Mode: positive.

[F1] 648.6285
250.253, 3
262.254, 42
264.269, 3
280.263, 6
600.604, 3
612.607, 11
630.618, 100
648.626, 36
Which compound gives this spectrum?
Ion C42H82NO3+, likely [M+H]+ of C42H81NO3; structure open. Likely class: Sphingolipids. RT = 8.7 min

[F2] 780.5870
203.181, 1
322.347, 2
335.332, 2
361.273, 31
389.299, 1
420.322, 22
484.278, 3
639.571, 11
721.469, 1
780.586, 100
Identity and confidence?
C45H82NO7P, [M+H]+: PE O-40:5 or an isomer (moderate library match). (ether phosphatidylethanolamine). RT = 7.9 min

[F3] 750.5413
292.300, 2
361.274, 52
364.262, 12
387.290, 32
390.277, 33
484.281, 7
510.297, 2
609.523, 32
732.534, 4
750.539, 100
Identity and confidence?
[M+H]+ of PE O-38:6, C43H76NO7P; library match, given at the level the spectrum supports. Belongs to ether phosphatidylethanolamine. RT = 6.8 min

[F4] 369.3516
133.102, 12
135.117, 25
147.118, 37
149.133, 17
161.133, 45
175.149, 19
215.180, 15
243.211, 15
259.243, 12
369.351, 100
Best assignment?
Composition C27H45+; not identified further. Likely class: Steroids and steroid derivatives. RT = 11.0 min

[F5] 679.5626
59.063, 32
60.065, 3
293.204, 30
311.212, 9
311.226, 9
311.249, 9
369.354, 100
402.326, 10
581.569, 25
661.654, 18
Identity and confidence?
Composition C45H75O4+; not identified further. This ion alone may not settle the call. RT = 8.9 min

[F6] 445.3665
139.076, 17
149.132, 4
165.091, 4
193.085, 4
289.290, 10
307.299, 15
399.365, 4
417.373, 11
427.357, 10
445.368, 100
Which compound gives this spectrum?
Composition C29H49O3+; not identified further. RT = 10.2 min

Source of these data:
Sample origin: Homo sapiens
Sample metadata: material: fasted plasma; method: positive mode QTOF; clinical group: healthy control
Data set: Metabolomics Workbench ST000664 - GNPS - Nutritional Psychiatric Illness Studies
